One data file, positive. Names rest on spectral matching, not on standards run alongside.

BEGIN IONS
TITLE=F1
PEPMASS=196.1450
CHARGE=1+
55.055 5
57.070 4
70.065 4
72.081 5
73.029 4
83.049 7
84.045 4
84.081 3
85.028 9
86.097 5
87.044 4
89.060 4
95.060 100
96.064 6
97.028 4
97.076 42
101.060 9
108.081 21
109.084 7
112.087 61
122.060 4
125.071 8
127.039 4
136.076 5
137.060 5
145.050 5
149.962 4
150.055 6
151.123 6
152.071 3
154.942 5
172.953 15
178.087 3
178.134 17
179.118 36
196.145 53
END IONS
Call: Likely formula C10H17N3O ([M+H]+, ion C10H18N3O+). (p = 0.94). RT 0.7 min.
Fragment ions: 55.055 C4H7+ (C6H11N3O lost); 70.065 C4H8N+ (C6H10N2O lost); 72.081 C4H10N+ (C6H8N2O lost); 83.049 C5H7O+ (C5H11N3 lost); 86.097 C5H12N+ (C5H6N2O lost); 95.060 C5H7N2+ (C5H11NO lost); 97.076 C5H9N2+ (C5H9NO lost); 108.081 C7H10N+ (C3H8N2O lost); 112.087 C5H10N3+ (C5H8O lost); 122.060 C7H8NO+ (C3H10N2 lost); 125.071 C6H9N2O+ (C4H9N lost); 136.076 C8H10NO+ (C2H8N2 lost); 151.123 C9H15N2+ (CH3NO lost); 178.134 C10H16N3+ (H2O lost); 179.118 C10H15N2O+ (NH3 lost); 196.145 C10H18N3O+ precursor

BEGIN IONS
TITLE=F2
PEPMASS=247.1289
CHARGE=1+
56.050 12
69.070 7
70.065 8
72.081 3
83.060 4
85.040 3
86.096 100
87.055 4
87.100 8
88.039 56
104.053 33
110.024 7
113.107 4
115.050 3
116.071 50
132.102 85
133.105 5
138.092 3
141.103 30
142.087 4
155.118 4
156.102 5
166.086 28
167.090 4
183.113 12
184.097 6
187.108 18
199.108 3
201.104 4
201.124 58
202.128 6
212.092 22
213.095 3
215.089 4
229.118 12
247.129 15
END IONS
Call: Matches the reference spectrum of aspartylleucine. Formula C10H18N2O5, ion [M+H]+, structure CC(C)CC(NC(=O)C(N)CC(=O)O)C(=O)O. A positional isomer or stereoisomer could give the same spectrum. RT 0.7 min.
Fragment ions: 56.050 C3H6N+ (C7H13NO5 lost); 69.070 C5H9+ (C5H10N2O5 lost); 70.065 C4H8N+ (C6H11NO5 lost); 72.081 C4H10N+ (C6H9NO5 lost); 85.040 C3H5N2O+ (C7H14O4 lost); 86.096 C5H12N+ (C5H7NO5 lost); 87.055 C3H7N2O+ (C7H12O4 lost); 88.039 C3H6NO2+ (C7H13NO3 lost); 110.024 C5H4NO2+ (C5H15NO3 lost); 113.107 C6H13N2+ (C4H6O5 lost); 115.050 C4H7N2O2+ (C6H12O3 lost); 116.071 C5H10NO2+ (C5H9NO3 lost); 132.102 C6H14NO2+ (C4H5NO3 lost); 141.103 C7H13N2O+ (C3H6O4 lost); 155.118 C8H15N2O+ (C2H4O4 lost); 156.102 C8H14NO2+ (C2H5NO3 lost); 166.086 C9H12NO2+ (CH7NO3 lost); 183.113 C9H15N2O2+ (CH2O2 + H2O lost); 184.097 C9H14NO3+ (CH5NO2 lost); 187.108 C8H15N2O3+ (C2H4O2 lost); 201.124 C9H17N2O3+ (CH2O2 lost); 212.092 C10H14NO4+ (H2O + NH3 lost); 229.118 C10H17N2O4+ (H2O lost); 247.129 C10H19N2O5+ precursor

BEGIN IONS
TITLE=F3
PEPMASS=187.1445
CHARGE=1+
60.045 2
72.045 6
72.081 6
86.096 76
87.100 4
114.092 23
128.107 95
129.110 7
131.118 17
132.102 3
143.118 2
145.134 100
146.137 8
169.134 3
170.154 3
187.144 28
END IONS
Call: Neutral formula C9H18N2O2 ([M+H]+); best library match N-(5-acetamidopentyl)acetamide, SMILES CC(=O)NCCCCCNC(C)=O. Regioisomers cannot be ruled out by MS2. RT 0.7 min.
Fragment ions: 60.045 C2H6NO+ (C7H13NO lost); 72.045 C3H6NO+ (C6H13NO lost); 72.081 C4H10N+ (C5H9NO2 lost); 86.096 C5H12N+ (C4H7NO2 lost); 114.092 C6H12NO+ from *CCCCNC(C)=O; 128.107 C7H14NO+ from *CCCCCNC(C)=O; 131.118 C6H15N2O+ (C3H4O lost); 145.134 C7H17N2O+ (C2H2O lost); 169.134 C9H17N2O+ (H2O lost); 187.144 C9H19N2O2+ precursor

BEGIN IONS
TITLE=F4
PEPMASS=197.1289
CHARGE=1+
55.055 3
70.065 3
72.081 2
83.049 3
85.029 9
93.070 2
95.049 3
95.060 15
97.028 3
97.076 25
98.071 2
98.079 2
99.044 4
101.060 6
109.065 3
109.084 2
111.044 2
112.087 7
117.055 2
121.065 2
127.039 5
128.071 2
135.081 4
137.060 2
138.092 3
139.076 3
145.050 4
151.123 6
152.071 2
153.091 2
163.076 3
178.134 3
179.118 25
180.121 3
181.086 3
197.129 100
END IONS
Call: Precursor ion composition C10H17N2O2+; no structure assigned. RT 0.7 min.
Fragment ions: 55.055 C4H7+ (C6H10N2O2 lost); 70.065 C4H8N+ (C6H9NO2 lost); 72.081 C4H10N+ (C6H7NO2 lost); 83.049 C5H7O+ (C5H10N2O lost); 85.029 C4H5O2+ (C6H12N2 lost); 93.070 C7H9+ (C3H8N2O2 lost); 95.049 C6H7O+ (C4H10N2O lost); 95.060 C5H7N2+ (C5H10O2 lost); 97.028 C5H5O2+ (C5H12N2 lost); 97.076 C5H9N2+ (C5H8O2 lost); 99.044 C5H7O2+ (C5H10N2 lost); 101.060 C5H9O2+ (C5H8N2 lost); 109.065 C7H9O+ (C3H8N2O lost); 111.044 C6H7O2+ (C4H10N2 lost); 121.065 C8H9O+ (C2H8N2O lost); 128.071 C6H10NO2+ (C4H7N lost); 135.081 C9H11O+ (CH6N2O lost); 137.060 C8H9O2+ (C2H8N2 lost); 138.092 C8H12NO+ (C2H5NO lost); 139.076 C8H11O2+ (C2H6N2 lost); 151.123 C9H15N2+ (CH2O2 lost); 152.071 C8H10NO2+ (C2H7N lost); 153.091 C9H13O2+ (CH4N2 lost); 179.118 C10H15N2O+ (H2O lost); 197.129 C10H17N2O2+ precursor

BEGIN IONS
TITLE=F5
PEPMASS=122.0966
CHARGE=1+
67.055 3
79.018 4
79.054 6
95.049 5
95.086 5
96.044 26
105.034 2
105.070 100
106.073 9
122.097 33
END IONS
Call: The ion is C8H12N+. (p = 1.00). RT 0.7 min.
Fragment ions: 79.054 C6H7+ (C2H5N lost); 95.086 C7H11+ (HCN lost); 105.070 C8H9+ (NH3 lost); 122.097 C8H12N+ precursor

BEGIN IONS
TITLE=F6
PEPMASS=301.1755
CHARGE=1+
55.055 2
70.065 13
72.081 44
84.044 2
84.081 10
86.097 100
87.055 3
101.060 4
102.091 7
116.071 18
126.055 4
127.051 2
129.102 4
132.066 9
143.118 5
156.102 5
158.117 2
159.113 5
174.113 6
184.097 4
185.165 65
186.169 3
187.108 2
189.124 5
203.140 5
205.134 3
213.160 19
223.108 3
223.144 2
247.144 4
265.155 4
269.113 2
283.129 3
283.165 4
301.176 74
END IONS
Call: The ion is C14H25N2O5+. (p = 0.93). RT 0.7 min.
Fragment ions: 70.065 C4H8N+; 72.081 C4H10N+; 84.081 C5H10N+; 86.097 C5H12N+; 102.091 C5H12NO+ (C9H13NO4 lost); 116.071 C5H10NO2+ (C9H15NO3 lost); 132.066 C5H10NO3+ (C9H15NO2 lost); 143.118 C7H15N2O+ (C7H10O4 lost); 156.102 C8H14NO2+ (C6H11NO3 lost); 159.113 C7H15N2O2+ (C7H10O3 lost); 174.113 C8H16NO3+ (C6H9NO2 lost); 185.165 C10H21N2O+ (C4H4O4 lost); 189.124 C8H17N2O3+ (C6H8O2 lost); 203.140 C9H19N2O3+ (C5H6O2 lost); 213.160 C11H21N2O2+ (C3H4O3 lost); 301.176 C14H25N2O5+ precursor

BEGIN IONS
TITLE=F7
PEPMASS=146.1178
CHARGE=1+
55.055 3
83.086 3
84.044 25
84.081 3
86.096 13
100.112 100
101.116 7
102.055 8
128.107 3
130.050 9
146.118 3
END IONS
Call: The ion is C7H16NO2+. (p = 1.00). RT 0.7 min.
Fragment ions: 84.044 C4H6NO+ (C3H10O lost); 86.096 C5H12N+ (C2H4O2 lost); 100.112 C6H14N+ (CH2O2 lost); 102.055 C4H8NO2+ (C3H8 lost); 146.118 C7H16NO2+ precursor

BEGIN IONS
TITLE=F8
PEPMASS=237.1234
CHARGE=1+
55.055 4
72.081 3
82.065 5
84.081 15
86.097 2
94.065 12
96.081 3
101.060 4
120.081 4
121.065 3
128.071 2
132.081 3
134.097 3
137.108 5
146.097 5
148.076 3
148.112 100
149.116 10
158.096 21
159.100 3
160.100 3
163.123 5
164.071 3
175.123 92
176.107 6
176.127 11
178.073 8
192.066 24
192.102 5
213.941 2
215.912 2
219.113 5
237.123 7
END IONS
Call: The ion is C12H17N2O3+. (p = 0.98). RT 0.7 min.
Possible structures for C12H18N2O4 [M+H-H2O]+ (probability): pyrraline, NC(CCCCn1c(C=O)ccc1CO)C(=O)O, p=0.15; something else, p=0.85
Fragment ions: 82.065 C5H8N+ (C7H9NO3 lost); 84.081 C5H10N+ (C7H7NO3 lost); 94.065 C6H8N+ (C6H9NO3 lost); 120.081 C8H10N+ (C4H7NO3 lost); 137.108 C8H13N2+ (C4H4O3 lost); 146.097 C10H12N+ (C2H5NO3 lost); 148.112 C10H14N+ (C2H3NO3 lost); 158.096 C11H12N+ (CH5NO3 lost); 163.123 C10H15N2+ (C2H2O3 lost); 175.123 C11H15N2+ (CH2O3 lost); 176.107 C11H14NO+ (CH3NO2 lost); 192.066 C10H10NO3+ (C2H7N lost); 192.102 C11H14NO2+ (CH3NO lost); 219.113 C12H15N2O2+ (H2O lost); 237.123 C12H17N2O3+ precursor

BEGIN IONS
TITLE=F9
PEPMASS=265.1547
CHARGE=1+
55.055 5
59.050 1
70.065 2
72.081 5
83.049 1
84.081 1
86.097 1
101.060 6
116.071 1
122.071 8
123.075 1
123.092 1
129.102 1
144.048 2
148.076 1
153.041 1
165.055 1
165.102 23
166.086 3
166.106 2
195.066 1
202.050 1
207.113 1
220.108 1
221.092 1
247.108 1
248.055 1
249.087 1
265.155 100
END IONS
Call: The ion is C14H21N2O3+. (p = 0.99). RT 0.7 min.
Fragment ions: 55.055 C4H7+; 70.065 C4H8N+ (C10H13NO3 lost); 72.081 C4H10N+ (C10H11NO3 lost); 83.049 C5H7O+ (C9H14N2O2 lost); 84.081 C5H10N+ (C9H11NO3 lost); 86.097 C5H12N+ (C9H9NO3 lost); 101.060 C5H9O2+ (C9H12N2O lost); 123.092 C7H11N2+ (C7H10O3 lost); 165.055 C9H9O3+ (C5H12N2 lost); 165.102 C9H13N2O+ (C5H8O2 lost); 166.086 C9H12NO2+ (C5H9NO lost); 265.155 C14H21N2O3+ precursor

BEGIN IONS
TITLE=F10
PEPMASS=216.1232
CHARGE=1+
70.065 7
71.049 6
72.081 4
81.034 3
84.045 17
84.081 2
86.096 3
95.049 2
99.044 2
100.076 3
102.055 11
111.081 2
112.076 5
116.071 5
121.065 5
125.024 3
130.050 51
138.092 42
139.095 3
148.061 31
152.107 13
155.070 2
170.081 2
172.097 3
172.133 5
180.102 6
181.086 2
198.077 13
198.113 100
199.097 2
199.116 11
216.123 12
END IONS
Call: Likely formula C10H17NO4 ([M+H]+, ion C10H18NO4+). (p = 0.90). RT 0.7 min.
Possible structures for C10H17NO4 [M+H]+ (probability): 2-(cyclopentylamino)pentanedioic acid, O=C(O)CCC(NC1CCCC1)C(=O)O, p=0.19; something else, p=0.81
Fragment ions: 70.065 C4H8N+ (C6H10O4 lost); 71.049 C4H7O+ (C6H11NO3 lost); 72.081 C4H10N+ (C6H8O4 lost); 84.045 C4H6NO+ (C6H12O3 lost); 102.055 C4H8NO2+ (C6H10O2 lost); 112.076 C6H10NO+ (C4H8O3 lost); 116.071 C5H10NO2+ (C5H8O2 lost); 121.065 C8H9O+ (C2H9NO3 lost); 130.050 C5H8NO3+ (C5H10O lost); 138.092 C8H12NO+ (C2H6O3 lost); 148.061 C5H10NO4+ (C5H8 lost); 152.107 C9H14NO+ (CH2O2 + H2O lost); 172.133 C9H18NO2+ (CO2 lost); 180.102 C10H14NO2+ (2 H2O lost); 198.113 C10H16NO3+ (H2O lost); 216.123 C10H18NO4+ precursor

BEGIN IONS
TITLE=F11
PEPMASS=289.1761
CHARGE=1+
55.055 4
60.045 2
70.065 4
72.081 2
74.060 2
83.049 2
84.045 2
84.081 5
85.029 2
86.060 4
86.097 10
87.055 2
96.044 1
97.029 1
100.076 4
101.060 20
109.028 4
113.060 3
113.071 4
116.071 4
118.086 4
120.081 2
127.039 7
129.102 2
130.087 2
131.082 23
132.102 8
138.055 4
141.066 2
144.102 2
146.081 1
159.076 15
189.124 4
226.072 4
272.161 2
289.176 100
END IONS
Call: The ion is C13H25N2O5+. Likely class: Carboxylic acids and derivatives. (p = 0.93). RT 0.8 min.
Fragment ions: 55.055 C4H7+; 60.045 C2H6NO+; 70.065 C4H8N+; 72.081 C4H10N+; 74.060 C3H8NO+; 83.049 C5H7O+; 84.045 C4H6NO+; 84.081 C5H10N+; 85.029 C4H5O2+; 86.060 C4H8NO+; 86.097 C5H12N+; 87.055 C3H7N2O+; 96.044 C5H6NO+ (C8H19NO4 lost); 97.029 C5H5O2+ (C8H20N2O3 lost); 100.076 C5H10NO+ (C8H15NO4 lost); 101.060 C5H9O2+ (C8H16N2O3 lost); 109.028 C6H5O2+ (C7H20N2O3 lost); 113.060 C6H9O2+ (C7H16N2O3 lost); 113.071 C5H9N2O+ (C8H16O4 lost); 116.071 C5H10NO2+ (C8H15NO3 lost); 118.086 C5H12NO2+ (C8H13NO3 lost); 120.081 C8H10N+ (C5H15NO5 lost); 127.039 C6H7O3+ (C7H18N2O2 lost); 129.102 C6H13N2O+ (C7H12O4 lost); 130.087 C6H12NO2+ (C7H13NO3 lost); 131.082 C5H11N2O2+ (C8H14O3 lost); 132.102 C6H14NO2+ (C7H11NO3 lost); 138.055 C7H8NO2+ (C6H17NO3 lost); 141.066 C6H9N2O2+ (C7H16O3 lost); 144.102 C7H14NO2+ (C6H11NO3 lost); 146.081 C6H12NO3+ (C7H13NO2 lost); 159.076 C6H11N2O3+ (C7H14O2 lost); 189.124 C8H17N2O3+ (C5H8O2 lost); 289.176 C13H25N2O5+ precursor

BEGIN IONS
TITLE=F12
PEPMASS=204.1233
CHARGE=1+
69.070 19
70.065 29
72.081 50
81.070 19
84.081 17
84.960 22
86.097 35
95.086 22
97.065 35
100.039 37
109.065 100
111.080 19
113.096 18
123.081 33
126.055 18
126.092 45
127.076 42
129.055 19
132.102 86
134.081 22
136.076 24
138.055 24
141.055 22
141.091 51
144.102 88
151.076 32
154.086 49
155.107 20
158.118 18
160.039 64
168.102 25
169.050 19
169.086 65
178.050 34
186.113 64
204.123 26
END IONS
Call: The ion is C9H18NO4+. (p = 0.99). RT 0.8 min.
Fragment ions: 69.070 C5H9+ (C4H9NO4 lost); 70.065 C4H8N+ (C5H10O4 lost); 72.081 C4H10N+ (C5H8O4 lost); 81.070 C6H9+ (C3H9NO4 lost); 84.081 C5H10N+ (C4H8O4 lost); 86.097 C5H12N+ (C4H6O4 lost); 95.086 C7H11+ (C2H7NO4 lost); 97.065 C6H9O+ (C3H9NO3 lost); 100.039 C4H6NO2+ (C5H12O2 lost); 109.065 C7H9O+ (C2H9NO3 lost); 111.080 C7H11O+ (C2H7NO3 lost); 113.096 C7H13O+ (C2H5NO3 lost); 123.081 C8H11O+ (CH7NO3 lost); 126.055 C6H8NO2+ (C3H10O2 lost); 126.092 C7H12NO+ (C2H6O3 lost); 127.076 C7H11O2+ (C2H7NO2 lost); 129.055 C6H9O3+ (C3H9NO lost); 132.102 C6H14NO2+ (C3H4O2 lost); 134.081 C5H12NO3+ (C4H6O lost); 136.076 C8H10NO+ (CH8O3 lost); 138.055 C7H8NO2+ (C2H10O2 lost); 141.055 C7H9O3+ (C2H9NO lost); 141.091 C8H13O2+ (CH5NO2 lost); 144.102 C7H14NO2+ (C2H4O2 lost); 151.076 C9H11O2+ (2 H2O + NH3 lost); 154.086 C8H12NO2+ (CH6O2 lost); 158.118 C8H16NO2+ (CH2O2 lost); 168.102 C9H14NO2+ (2 H2O lost); 169.086 C9H13O3+ (H2O + NH3 lost); 186.113 C9H16NO3+ (H2O lost); 204.123 C9H18NO4+ precursor

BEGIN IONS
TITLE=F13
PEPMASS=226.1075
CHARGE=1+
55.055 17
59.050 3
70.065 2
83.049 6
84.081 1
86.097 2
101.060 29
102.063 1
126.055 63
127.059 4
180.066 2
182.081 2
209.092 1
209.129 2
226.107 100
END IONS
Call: Likely formula C11H15NO4 ([M+H]+, ion C11H16NO4+). (p = 0.92). RT 0.8 min.
Possible structures for C11H15NO4 [M+H]+ (probability): 5-(3-hydroxy-2-methyl-4-oxo-1-pyridinyl)pentanoic acid, Cc1c(O)c(=O)ccn1CCCCC(=O)O, p=0.17; Cc1cc(O)cc(=O)n1CCCCC(=O)O (in silico), p=0.06; something else, p=0.77
Fragment ions: 55.055 C4H7+ (C7H9NO4 lost); 59.050 C3H7O+ (C8H9NO3 lost); 83.049 C5H7O+ (C6H9NO3 lost); 101.060 C5H9O2+ (C6H7NO2 lost); 126.055 C6H8NO2+ (C5H8O2 lost); 226.107 C11H16NO4+ precursor

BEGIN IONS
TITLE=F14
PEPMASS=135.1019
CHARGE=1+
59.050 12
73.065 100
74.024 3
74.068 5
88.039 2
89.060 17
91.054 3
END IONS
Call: The ion is C6H15O3+. Likely class: Organooxygen compounds. (p = 1.00). RT 0.8 min.
Fragment ions: 59.050 C3H7O+ (C3H8O2 lost); 73.065 C4H9O+ (C2H6O2 lost); 89.060 C4H9O2+ (C2H6O lost)

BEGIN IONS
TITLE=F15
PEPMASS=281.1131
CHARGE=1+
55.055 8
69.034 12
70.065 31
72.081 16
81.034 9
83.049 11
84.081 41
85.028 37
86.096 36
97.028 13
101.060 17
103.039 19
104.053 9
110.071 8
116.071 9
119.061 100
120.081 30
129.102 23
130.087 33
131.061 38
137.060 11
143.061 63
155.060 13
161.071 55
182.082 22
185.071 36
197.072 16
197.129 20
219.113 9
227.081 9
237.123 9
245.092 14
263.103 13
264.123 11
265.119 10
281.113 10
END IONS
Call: Likely formula C13H16N2O5 ([M+H]+, ion C13H17N2O5+). (p = 1.00). RT 0.8 min.
Possible structures for C13H16N2O5 [M+H]+ (probability): N#Cc1ccc(NC2OC(CO)C(O)C(O)C2O)cc1 (in silico), p=0.13; something else, p=0.87
Fragment ions: 55.055 C4H7+; 69.034 C4H5O+; 70.065 C4H8N+; 72.081 C4H10N+; 81.034 C5H5O+; 83.049 C5H7O+ (C8H10N2O4 lost); 84.081 C5H10N+ (C8H7NO5 lost); 85.028 C4H5O2+ (C9H12N2O3 lost); 86.096 C5H12N+ (C8H5NO5 lost); 97.028 C5H5O2+ (C8H12N2O3 lost); 101.060 C5H9O2+ (C8H8N2O3 lost); 103.039 C4H7O3+ (C9H10N2O2 lost); 116.071 C5H10NO2+ (C8H7NO3 lost); 119.061 C7H7N2+ (C6H10O5 lost); 120.081 C8H10N+ (C5H7NO5 lost); 129.102 C6H13N2O+ (C7H4O4 lost); 130.087 C6H12NO2+ (C7H5NO3 lost); 131.061 C8H7N2+ (C5H10O5 lost); 137.060 C8H9O2+ (C5H8N2O3 lost); 143.061 C9H7N2+ (C4H10O5 lost); 155.060 C10H7N2+ (C3H10O5 lost); 161.071 C9H9N2O+ (C4H8O4 lost); 182.082 C9H12NO3+ (C4H5NO2 lost); 185.071 C11H9N2O+ (C2H8O4 lost); 197.072 C12H9N2O+ (CH8O4 lost); 197.129 C10H17N2O2+ (C3O3 lost); 219.113 C12H15N2O2+ (CH2O3 lost); 227.081 C13H11N2O2+ (3 H2O lost); 237.123 C12H17N2O3+ (CO2 lost); 245.092 C13H13N2O3+ (2 H2O lost); 263.103 C13H15N2O4+ (H2O lost); 281.113 C13H17N2O5+ precursor

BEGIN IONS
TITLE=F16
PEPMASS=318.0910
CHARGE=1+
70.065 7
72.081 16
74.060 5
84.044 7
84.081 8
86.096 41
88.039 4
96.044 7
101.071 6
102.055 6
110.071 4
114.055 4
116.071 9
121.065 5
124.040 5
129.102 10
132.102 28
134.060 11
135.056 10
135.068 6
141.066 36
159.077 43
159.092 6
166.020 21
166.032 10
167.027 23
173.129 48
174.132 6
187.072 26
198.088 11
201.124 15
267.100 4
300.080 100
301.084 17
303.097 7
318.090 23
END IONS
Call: Likely formula C15H15N3O3S ([M+H]+, ion C15H16N3O3S+). (p = 0.94). RT 0.8 min.
Fragment ions: 70.065 C4H8N+; 72.081 C4H10N+; 74.060 C3H8NO+; 84.044 C4H6NO+; 84.081 C5H10N+; 88.039 C3H6NO2+; 96.044 C5H6NO+; 101.071 C4H9N2O+; 102.055 C4H8NO2+; 116.071 C5H10NO2+; 121.065 C8H9O+ (C7H7N3O2S lost); 124.040 C6H6NO2+ (C9H10N2OS lost); 134.060 C8H8NO+ (C7H8N2O2S lost); 135.056 C7H7N2O+ (C8H9NO2S lost); 141.066 C6H9N2O2+ (C9H7NOS lost); 159.077 C6H11N2O3+ (C9H5NS lost); 159.092 C10H11N2+ (C5H5NO3S lost); 166.020 C7H6N2OS+•; 166.032 C8H8NOS+ (C7H8N2O2 lost); 167.027 C7H7N2OS+ (C8H9NO2 lost); 198.088 C8H12N3O3+ (C7H4S lost); 300.080 C15H14N3O2S+ (H2O lost); 318.090 C15H16N3O3S+ precursor

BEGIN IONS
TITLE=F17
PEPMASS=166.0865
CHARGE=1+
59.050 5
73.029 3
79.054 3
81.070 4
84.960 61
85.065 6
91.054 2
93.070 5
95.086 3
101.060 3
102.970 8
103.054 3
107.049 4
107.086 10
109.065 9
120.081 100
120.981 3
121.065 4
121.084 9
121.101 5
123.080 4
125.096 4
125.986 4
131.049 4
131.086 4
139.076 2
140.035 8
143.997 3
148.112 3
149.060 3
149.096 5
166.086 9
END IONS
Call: The ion is C9H12NO2+. May be an in-source fragment. (p = 1.00). RT 0.8 min.
Fragment ions: 59.050 C3H7O+ (C6H5NO lost); 85.065 C5H9O+ (C4H3NO lost); 93.070 C7H9+ (C2H3NO2 lost); 107.086 C8H11+ (CHNO2 lost); 109.065 C7H9O+ (C2H3NO lost); 120.081 C8H10N+ (CH2O2 lost); 166.086 C9H12NO2+ precursor

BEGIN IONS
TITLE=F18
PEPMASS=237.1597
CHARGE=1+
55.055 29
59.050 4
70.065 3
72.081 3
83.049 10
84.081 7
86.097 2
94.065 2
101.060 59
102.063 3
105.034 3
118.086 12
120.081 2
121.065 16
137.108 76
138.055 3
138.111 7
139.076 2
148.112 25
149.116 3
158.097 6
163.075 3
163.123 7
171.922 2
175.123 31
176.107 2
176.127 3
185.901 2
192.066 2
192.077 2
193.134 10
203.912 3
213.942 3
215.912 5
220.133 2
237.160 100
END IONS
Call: Tentative composition C13H21N2O2+. (p = 0.75). RT 0.9 min.
Fragment ions: 55.055 C4H7+ (C9H14N2O2 lost); 59.050 C3H7O+ (C10H14N2O lost); 83.049 C5H7O+ (C8H14N2O lost); 84.081 C5H10N+ (C8H11NO2 lost); 101.060 C5H9O2+ (C8H12N2 lost); 118.086 C5H12NO2+ (C8H9N lost); 121.065 C8H9O+ (C5H12N2O lost); 137.108 C8H13N2+ (C5H8O2 lost); 138.055 C7H8NO2+ (C6H13N lost); 148.112 C10H14N+ (C3H7NO2 lost); 158.097 C11H12N+ (C2H9NO2 lost); 163.123 C10H15N2+ (C3H6O2 lost); 175.123 C11H15N2+ (C2H6O2 lost); 193.134 C11H17N2O+ (C2H4O lost); 237.160 C13H21N2O2+ precursor
